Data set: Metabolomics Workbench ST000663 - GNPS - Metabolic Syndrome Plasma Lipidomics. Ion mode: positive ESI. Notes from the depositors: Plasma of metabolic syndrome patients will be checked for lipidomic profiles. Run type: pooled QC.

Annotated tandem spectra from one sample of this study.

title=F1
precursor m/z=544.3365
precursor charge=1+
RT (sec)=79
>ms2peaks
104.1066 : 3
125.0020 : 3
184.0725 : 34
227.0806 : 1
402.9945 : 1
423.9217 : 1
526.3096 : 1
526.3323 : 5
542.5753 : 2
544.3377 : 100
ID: [M+H]+ of LPC 20:4, C28H50NO7P (rule-based lipid annotation).
Peak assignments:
  m/z 544.3377 precursor
  m/z 526.3323 C28H49NO6P+ (H2O lost)
  m/z 184.0725 C5H15NO4P+
  m/z 104.1066 C5H14NO+

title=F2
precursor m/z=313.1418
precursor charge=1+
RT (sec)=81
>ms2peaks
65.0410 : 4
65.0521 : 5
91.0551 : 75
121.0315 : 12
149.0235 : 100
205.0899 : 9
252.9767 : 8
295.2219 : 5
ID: [M+H]+ of C19H20O4: Benzyl butyl phthalate, CCCCOC(=O)c1ccccc1C(=O)OCc1ccccc1, or an isomer much like it. Likely class: Benzene and substituted derivatives.
Peak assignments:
  m/z 149.0235 C8H5O3+
  m/z 91.0551 C7H7+
Possible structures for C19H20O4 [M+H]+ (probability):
  Benzyl butyl phthalate, CCCCOC(=O)c1ccccc1C(=O)OCc1ccccc1 42%
  other 58%

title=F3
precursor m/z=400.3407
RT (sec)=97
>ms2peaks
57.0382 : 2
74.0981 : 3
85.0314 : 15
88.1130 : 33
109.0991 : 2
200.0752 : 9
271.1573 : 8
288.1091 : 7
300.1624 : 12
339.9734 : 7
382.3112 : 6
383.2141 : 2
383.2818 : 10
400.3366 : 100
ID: Unknown.

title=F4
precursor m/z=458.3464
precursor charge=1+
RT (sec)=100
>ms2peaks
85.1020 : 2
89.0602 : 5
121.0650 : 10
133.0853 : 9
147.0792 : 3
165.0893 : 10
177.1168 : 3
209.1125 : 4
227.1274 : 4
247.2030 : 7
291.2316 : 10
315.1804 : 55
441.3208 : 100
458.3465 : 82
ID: C25H48NO6+; most likely C25H44O6 as [M+NH4]+. No structure assigned. Likely class: Benzene and substituted derivatives.
Peak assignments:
  m/z 458.3465 precursor
  m/z 441.3208 C25H45O6+ (NH3 lost)
  m/z 315.1804 C16H27O6+
  m/z 121.0650 C8H9O+
Possible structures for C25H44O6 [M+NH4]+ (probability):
  CCCCCCC(C)(C)c1ccc(OCCOCCOCCOCCOCCO)cc1 50%
  CCCCCCCCCc1ccc(OCCOCCOCCOCCOCCO)cc1 6%
  CCC(C)CCC(CC)c1ccc(OCCOCCOCCOCCOCCO)cc1 4%
  CCCCCC(C)(CC)c1ccc(OCCOCCOCCOCCOCCO)cc1 4%
  other 36%

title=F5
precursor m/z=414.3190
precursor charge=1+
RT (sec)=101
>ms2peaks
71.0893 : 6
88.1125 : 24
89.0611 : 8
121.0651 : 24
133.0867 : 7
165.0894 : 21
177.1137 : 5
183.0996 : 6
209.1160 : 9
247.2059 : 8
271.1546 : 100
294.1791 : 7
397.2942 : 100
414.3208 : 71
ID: The ion is C23H44NO5+.
Peak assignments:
  m/z 414.3208 precursor
  m/z 397.2942 C23H41O5+ (NH3 lost)
  m/z 271.1546 C14H23O5+
  m/z 209.1160 C12H17O3+
  m/z 121.0651 C8H9O+

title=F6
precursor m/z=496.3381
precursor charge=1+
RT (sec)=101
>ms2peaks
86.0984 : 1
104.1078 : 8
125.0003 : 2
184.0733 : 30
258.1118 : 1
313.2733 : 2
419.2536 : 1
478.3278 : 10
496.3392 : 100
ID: [M+H]+ of LPC 16:0, C24H50NO7P (rule-based lipid annotation).
Peak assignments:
  m/z 496.3392 precursor
  m/z 478.3278 C24H49NO6P+ (H2O lost)
  m/z 313.2733 C19H37O3+
  m/z 184.0733 C5H15NO4P+
  m/z 125.0003 C2H6O4P+
  m/z 104.1078 C5H14NO+

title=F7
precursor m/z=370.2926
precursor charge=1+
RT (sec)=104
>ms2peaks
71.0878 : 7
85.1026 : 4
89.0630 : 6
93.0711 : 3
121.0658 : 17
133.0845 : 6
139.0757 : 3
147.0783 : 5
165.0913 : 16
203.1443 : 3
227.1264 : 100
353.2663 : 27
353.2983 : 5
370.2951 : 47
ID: C21H40NO4+; most likely C21H36O4 as [M+NH4]+. No structure assigned.
Peak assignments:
  m/z 370.2951 precursor
  m/z 353.2663 C21H37O4+ (NH3 lost)
  m/z 227.1264 C12H19O4+
  m/z 165.0913 C10H13O2+
  m/z 121.0658 C8H9O+
Possible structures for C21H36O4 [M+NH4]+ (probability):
  CCCCCCC(C)(C)c1ccc(OCCOCCOCCO)cc1 43%
  2-[2-[2-(4-nonylphenoxy)ethoxy]ethoxy]ethanol, CCCCCCCCCc1ccc(OCCOCCOCCO)cc1 3%
  other 54%

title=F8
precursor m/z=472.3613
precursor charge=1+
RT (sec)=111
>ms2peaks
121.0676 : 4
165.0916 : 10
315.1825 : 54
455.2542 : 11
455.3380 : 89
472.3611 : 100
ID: C26H50NO6+; most likely C26H46O6 as [M+NH4]+. No structure assigned. Likely class: Benzene and substituted derivatives.
Peak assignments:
  m/z 472.3611 precursor
  m/z 455.3380 C26H47O6+ (NH3 lost)
  m/z 165.0916 C10H13O2+

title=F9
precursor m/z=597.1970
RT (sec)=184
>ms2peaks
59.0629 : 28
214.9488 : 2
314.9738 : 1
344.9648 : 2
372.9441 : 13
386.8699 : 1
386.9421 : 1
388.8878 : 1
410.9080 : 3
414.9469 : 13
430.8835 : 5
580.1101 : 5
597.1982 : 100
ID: Unknown.

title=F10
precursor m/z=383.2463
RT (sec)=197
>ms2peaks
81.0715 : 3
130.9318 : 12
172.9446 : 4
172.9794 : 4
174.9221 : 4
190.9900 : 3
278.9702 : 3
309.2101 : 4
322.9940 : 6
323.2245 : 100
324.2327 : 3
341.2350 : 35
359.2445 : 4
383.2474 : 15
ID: No annotation.

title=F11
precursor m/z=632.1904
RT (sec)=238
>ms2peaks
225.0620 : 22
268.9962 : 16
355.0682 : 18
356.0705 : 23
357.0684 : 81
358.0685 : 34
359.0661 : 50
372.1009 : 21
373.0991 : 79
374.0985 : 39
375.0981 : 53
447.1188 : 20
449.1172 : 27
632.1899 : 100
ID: Unassigned.

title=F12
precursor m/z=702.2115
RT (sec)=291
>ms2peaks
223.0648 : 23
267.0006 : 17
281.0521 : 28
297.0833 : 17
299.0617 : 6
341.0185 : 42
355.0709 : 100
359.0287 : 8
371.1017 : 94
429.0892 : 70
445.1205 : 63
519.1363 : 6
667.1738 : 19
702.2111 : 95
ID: Unknown.

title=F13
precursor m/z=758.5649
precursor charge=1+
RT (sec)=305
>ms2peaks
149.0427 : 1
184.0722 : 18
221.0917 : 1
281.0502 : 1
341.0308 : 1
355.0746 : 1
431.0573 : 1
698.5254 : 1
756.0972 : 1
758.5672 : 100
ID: Lipid: PC 34:2 (C42H80NO8P, [M+H]+).
Peak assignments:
  m/z 758.5672 precursor
  m/z 184.0722 C5H15NO4P+

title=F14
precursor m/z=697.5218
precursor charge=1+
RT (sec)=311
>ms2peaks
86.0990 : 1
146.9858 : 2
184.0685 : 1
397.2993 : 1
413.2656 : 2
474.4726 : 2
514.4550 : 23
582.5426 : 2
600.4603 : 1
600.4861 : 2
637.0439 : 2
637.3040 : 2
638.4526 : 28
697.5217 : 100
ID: [M+Na]+ of SM 32:1;O2, C37H75N2O6P.
Peak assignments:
  m/z 697.5217 precursor
  m/z 638.4526 C34H66NNaO6P+ (C3H9N lost)

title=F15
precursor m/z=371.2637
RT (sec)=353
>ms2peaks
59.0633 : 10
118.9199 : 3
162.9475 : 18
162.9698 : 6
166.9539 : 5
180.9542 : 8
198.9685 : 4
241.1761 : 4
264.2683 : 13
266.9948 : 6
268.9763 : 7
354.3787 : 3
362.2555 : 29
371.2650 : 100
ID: No annotation.

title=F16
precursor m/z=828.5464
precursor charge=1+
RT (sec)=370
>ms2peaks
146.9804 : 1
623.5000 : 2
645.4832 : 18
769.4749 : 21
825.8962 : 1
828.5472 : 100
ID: C46H80NNaO8P+; most likely C46H80NO8P as [M+Na]+. No structure assigned. Likely class: Glycerophospholipids.
Peak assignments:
  m/z 828.5472 precursor
  m/z 769.4749 C43H71NaO8P+ (C3H9N lost)

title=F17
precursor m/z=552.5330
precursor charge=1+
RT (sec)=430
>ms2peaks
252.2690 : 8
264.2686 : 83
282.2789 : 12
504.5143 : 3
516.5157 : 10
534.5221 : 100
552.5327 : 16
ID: Lipid: Cer 18:1;O2/17:0 (C35H69NO3, [M+H]+).
Peak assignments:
  m/z 552.5327 precursor
  m/z 534.5221 C35H68NO2+ (H2O lost)
  m/z 516.5157 C35H66NO+ (2 H2O lost)
  m/z 282.2789 C18H36NO+
  m/z 264.2686 C18H34N+
  m/z 252.2690 C17H34N+

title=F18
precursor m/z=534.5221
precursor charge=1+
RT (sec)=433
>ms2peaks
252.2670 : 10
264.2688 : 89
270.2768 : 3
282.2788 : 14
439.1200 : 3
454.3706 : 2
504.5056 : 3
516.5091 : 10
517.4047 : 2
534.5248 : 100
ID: The ion is C35H68NO2+. Likely class: Sphingolipids.
Peak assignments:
  m/z 534.5248 precursor
  m/z 282.2788 C18H36NO+
  m/z 264.2688 C18H34N+
  m/z 252.2670 C17H34N+

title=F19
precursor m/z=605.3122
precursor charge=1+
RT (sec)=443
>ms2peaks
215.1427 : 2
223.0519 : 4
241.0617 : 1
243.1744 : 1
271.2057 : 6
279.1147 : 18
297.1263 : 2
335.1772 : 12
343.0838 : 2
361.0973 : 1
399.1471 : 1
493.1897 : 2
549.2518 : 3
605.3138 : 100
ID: C33H50O6P2, seen as [M+H]+. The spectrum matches Bis (2,4-di-tert-butylphenyl) pentaerythritol diphosphite, CC(C)(C)c1ccc(OP2OCC3(CO2)COP(Oc2ccc(C(C)(C)C)cc2C(C)(C)C)OC3)c(C(C)(C)C)c1 (MSI level 2).
Peak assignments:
  m/z 605.3138 precursor
  m/z 335.1772 C19H28O3P+
  m/z 279.1147 C15H20O3P+
  m/z 271.2057 C19H27O+
  m/z 243.1744 C17H23O+
  m/z 223.0519 C11H12O3P+
  m/z 215.1427 C15H19O+

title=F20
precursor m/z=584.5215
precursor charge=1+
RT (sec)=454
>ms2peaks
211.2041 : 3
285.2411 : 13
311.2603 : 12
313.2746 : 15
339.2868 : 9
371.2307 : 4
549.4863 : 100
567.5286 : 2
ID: C35H70NO5+; most likely C35H66O5 as [M+NH4]+. No structure assigned. Likely class: Glycerolipids.
Peak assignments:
  m/z 549.4863 C35H65O4+ (H2O + NH3 lost)
  m/z 313.2746 C19H37O3+
  m/z 311.2603 C22H33N+•
  m/z 285.2411 C17H33O3+
